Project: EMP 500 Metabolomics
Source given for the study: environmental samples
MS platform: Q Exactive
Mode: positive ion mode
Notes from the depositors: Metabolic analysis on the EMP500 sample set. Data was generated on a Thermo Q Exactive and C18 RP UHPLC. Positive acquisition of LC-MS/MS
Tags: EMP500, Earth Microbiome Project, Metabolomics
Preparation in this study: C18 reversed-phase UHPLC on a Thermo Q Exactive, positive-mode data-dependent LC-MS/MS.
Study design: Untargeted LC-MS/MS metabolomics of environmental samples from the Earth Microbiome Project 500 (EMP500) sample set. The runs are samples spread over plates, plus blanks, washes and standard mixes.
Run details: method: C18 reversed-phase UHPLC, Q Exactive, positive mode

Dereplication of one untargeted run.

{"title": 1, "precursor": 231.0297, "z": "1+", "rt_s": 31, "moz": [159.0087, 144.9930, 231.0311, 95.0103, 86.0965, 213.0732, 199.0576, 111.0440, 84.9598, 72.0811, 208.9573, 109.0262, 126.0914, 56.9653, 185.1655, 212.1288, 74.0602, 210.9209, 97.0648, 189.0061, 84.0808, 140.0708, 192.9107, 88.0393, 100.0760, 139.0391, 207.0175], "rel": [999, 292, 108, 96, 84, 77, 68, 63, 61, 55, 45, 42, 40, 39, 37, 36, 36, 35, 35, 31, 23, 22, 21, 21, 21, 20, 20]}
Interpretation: Ion C7H12NaO5S+, likely [M+Na]+ of C7H12O5S; structure open. This ion alone may not settle the call.

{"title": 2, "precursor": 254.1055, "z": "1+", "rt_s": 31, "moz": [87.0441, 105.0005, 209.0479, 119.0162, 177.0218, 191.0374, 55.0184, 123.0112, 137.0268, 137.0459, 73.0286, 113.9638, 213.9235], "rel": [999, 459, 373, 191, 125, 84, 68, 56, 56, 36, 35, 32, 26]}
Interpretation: Ion C9H20NO5S+, likely [M+NH4]+ of C9H16O5S; structure open.
Possible structures for C9H16O5S [M+NH4]+ (probability): CCOC(=O)CCS(=O)CCC(=O)OC (in silico), p=0.13; none of these, p=0.87

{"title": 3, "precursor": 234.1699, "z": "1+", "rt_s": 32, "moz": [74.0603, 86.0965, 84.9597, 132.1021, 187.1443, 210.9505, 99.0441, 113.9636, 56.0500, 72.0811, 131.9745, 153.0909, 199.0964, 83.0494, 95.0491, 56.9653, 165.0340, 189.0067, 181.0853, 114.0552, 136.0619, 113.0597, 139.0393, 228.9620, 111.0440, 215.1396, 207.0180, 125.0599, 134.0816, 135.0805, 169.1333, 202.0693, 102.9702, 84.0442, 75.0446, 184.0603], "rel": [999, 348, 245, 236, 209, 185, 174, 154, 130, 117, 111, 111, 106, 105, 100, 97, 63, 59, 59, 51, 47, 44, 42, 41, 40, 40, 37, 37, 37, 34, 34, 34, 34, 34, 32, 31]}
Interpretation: Composition C11H24NO4+; not identified further.

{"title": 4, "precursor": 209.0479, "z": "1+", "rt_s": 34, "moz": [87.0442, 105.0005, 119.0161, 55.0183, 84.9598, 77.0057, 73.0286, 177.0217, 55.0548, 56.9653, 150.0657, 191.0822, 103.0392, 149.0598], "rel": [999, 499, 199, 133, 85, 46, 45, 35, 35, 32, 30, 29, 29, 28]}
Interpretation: Ion C7H13O5S+, likely [M+H]+ of C7H12O5S; structure open.
Possible structures for C7H12O5S [M+H]+ (probability): COC(=O)CCS(=O)CCC(=O)O (in silico), p=0.20; none of these, p=0.80

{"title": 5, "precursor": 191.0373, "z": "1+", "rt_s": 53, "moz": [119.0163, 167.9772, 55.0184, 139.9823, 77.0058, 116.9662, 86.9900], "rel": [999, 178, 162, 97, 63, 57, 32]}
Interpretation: Composition C7H11O4S+; not identified further.

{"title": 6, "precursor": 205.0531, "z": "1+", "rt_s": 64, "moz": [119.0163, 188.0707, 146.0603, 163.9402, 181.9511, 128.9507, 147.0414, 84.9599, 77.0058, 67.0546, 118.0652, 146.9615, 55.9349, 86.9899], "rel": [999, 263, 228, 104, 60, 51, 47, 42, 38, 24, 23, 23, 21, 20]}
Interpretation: Composition C8H13O4S+; not identified further. This ion alone may not settle the call.

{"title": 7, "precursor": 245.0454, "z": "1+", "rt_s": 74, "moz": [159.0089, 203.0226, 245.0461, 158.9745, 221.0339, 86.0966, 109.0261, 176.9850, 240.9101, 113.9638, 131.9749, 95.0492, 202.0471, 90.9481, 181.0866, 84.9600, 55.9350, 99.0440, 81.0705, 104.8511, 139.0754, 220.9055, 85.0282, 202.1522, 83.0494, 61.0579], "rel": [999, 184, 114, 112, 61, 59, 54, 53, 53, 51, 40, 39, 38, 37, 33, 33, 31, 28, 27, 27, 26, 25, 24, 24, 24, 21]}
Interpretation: Ion C8H14NaO5S+, likely [M+Na]+ of C8H14O5S; structure open. This ion alone may not settle the call.

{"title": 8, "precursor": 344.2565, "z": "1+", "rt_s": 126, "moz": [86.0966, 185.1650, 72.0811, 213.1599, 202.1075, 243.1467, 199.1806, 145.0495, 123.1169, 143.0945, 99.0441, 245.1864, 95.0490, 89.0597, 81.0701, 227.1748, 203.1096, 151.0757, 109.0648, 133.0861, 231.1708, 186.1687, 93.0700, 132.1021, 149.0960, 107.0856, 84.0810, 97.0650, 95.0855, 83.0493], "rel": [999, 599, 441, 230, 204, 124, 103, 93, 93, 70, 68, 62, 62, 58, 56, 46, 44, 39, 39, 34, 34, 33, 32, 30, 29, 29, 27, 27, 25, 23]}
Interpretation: Ion C17H34N3O4+, likely [M+H]+ of C17H33N3O4; structure open. Class: Polypeptides.

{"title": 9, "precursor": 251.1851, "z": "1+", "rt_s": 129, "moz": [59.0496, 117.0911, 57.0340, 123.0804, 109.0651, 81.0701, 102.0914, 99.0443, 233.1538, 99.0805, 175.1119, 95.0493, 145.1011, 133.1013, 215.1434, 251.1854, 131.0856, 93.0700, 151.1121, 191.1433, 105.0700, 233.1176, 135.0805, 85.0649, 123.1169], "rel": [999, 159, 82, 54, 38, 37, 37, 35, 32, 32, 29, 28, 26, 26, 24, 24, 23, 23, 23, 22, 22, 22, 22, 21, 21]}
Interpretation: Ion C12H27O5+, likely [M+H]+ of C12H26O5; structure open. Class: Organooxygen compounds.
Possible structures for C12H26O5 [M+H]+ (probability): Tetrapropylene glycol, CC(O)COC(C)COC(C)COC(C)CO, p=0.48; CC(O)COCC(C)OC(C)COCC(C)O, p=0.05; 1-[2-[2-(2-hydroxypropoxy)propoxy]propoxy]propan-2-ol, CC(O)COCC(C)OCC(C)OCC(C)O, p=0.04; CC(O)COC(C)COCC(C)OCC(C)O, p=0.04; none of these, p=0.39

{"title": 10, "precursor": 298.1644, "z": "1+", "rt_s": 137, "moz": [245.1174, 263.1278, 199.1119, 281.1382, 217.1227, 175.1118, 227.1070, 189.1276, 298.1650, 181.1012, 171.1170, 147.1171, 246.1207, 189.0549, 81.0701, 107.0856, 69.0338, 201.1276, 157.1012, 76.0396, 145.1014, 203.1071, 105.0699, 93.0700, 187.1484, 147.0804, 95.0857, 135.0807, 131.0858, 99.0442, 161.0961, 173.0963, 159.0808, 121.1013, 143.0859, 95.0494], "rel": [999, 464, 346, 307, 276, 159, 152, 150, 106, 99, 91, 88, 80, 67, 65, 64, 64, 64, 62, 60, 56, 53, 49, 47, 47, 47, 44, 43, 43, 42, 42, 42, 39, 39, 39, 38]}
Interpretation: Composition C15H24NO5+; not identified further. Class: Prenol lipids.

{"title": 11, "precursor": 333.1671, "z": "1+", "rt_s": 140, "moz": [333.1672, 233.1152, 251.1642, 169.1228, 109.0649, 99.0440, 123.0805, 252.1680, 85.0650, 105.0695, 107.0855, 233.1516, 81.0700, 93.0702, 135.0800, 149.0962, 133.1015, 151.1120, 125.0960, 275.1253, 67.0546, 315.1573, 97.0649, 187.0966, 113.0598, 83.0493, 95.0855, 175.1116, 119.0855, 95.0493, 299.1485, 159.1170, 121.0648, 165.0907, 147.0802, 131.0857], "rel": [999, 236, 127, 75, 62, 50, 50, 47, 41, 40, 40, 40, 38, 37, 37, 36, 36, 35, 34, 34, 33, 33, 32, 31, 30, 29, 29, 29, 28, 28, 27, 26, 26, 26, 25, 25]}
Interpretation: Ion C17H26NaO5+, likely [M+Na]+ of C17H26O5; structure open.
Possible structures for C17H26O5 [M+Na]+ (probability): C=C1CCC(C)(C=CCC2(C)CCC(C(C)C(=O)O)OO2)O1, p=0.09; Cytosporin C, CCCCCC1=C(C=O)C2OC(C)(C)C(O)CC23OC3C1O, p=0.05; none of these, p=0.86

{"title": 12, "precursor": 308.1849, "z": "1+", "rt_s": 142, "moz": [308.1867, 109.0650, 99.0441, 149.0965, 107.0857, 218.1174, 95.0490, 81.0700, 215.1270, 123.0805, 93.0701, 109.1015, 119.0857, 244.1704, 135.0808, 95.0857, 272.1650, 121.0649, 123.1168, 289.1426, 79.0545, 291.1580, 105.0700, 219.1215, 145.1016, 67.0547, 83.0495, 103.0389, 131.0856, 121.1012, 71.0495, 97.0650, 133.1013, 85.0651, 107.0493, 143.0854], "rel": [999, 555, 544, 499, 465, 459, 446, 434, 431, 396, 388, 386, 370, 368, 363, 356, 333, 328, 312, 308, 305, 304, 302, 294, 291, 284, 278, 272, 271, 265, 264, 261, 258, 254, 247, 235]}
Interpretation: Composition C17H26NO4+; not identified further.

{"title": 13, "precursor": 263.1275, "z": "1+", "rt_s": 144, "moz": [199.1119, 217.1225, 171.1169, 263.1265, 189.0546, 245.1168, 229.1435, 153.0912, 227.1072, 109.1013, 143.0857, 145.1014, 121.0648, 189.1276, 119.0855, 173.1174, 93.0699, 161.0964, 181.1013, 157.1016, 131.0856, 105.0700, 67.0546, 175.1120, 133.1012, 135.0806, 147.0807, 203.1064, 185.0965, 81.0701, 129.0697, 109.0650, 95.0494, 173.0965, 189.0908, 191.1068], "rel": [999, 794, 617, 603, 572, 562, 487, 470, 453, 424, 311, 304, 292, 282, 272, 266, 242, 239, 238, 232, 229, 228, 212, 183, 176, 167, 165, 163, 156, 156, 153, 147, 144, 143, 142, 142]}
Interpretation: Composition C15H19O4+; not identified further. Class: Prenol lipids.

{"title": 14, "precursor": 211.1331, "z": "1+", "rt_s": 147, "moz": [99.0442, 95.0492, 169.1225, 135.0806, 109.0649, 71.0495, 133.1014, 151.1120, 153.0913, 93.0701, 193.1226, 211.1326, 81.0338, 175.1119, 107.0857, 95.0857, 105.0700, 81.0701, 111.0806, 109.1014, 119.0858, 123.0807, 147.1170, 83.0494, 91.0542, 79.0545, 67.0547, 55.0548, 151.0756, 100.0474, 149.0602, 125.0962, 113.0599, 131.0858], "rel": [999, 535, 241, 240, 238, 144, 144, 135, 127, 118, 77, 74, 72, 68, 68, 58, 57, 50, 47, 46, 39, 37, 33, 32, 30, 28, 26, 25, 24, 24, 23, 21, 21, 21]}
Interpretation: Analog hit: 4-[(1S,2R,4S)-1,2,4-trihydroxy-2,6,6-trimethylcyclohexyl]but-3-en-2-one | CC(=O)C=CC1(O)C(C)(C)CC(O)CC1(C)O | [M+H-H2O]+ | delta -14.0157 | -CH2. That gives C12H19O3+. Treat the relationship as a lead only.

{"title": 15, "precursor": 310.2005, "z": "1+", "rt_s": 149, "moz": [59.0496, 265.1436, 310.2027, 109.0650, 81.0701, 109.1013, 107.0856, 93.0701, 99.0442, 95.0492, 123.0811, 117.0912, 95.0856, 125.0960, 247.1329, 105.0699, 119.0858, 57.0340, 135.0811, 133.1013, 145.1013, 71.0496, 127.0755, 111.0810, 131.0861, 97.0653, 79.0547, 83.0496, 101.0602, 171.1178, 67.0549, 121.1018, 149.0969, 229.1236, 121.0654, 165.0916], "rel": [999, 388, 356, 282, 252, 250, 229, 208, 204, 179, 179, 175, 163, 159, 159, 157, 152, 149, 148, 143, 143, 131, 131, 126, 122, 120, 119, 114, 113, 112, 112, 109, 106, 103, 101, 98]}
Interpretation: Ion C17H28NO4+, likely [M+NH4]+ of C17H24O4; structure open.

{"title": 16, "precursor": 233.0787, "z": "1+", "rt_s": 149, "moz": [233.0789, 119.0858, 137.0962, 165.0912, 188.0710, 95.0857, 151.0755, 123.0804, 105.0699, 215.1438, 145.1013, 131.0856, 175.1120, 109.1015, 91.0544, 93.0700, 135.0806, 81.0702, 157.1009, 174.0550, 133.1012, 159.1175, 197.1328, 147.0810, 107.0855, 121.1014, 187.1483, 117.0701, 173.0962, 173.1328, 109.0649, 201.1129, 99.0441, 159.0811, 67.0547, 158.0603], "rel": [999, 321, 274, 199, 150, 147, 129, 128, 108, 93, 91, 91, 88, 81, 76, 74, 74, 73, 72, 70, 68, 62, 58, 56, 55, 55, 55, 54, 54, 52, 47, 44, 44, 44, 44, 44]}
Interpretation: Ion C11H14NaO4+, likely [M+Na]+ of C11H14O4; structure open.

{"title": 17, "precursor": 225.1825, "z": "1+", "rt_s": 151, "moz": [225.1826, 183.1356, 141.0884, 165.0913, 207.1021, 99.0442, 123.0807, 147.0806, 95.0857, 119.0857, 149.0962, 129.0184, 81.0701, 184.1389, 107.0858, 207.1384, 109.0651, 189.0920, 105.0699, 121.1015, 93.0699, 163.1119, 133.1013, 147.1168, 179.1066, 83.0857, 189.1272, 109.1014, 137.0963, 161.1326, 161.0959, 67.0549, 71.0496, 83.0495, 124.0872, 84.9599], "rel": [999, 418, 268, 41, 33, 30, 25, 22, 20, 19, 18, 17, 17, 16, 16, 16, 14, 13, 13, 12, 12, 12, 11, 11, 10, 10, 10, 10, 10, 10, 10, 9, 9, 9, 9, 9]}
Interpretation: Ion C10H21N6+, likely [M+H]+ of C10H20N6; structure open. Class: Triazines.
Possible structures for C10H20N6 [M+H]+ (probability): CNc1nc(NC(C)C)nc(NC(C)C)n1, p=0.47; CCNc1nc(NCC)nc(NC(C)C)n1, p=0.12; none of these, p=0.41

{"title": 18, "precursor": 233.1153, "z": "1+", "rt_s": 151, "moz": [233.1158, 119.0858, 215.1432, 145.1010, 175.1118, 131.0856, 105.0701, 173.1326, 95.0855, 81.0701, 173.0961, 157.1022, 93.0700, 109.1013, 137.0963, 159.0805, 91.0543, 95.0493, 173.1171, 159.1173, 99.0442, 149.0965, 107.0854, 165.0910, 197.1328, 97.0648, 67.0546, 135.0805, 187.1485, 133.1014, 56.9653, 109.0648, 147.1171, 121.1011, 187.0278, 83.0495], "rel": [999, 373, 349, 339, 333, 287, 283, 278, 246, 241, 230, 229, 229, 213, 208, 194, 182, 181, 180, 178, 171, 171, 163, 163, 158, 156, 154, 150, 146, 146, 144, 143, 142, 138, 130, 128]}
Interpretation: Composition C12H18NaO3+; not identified further.
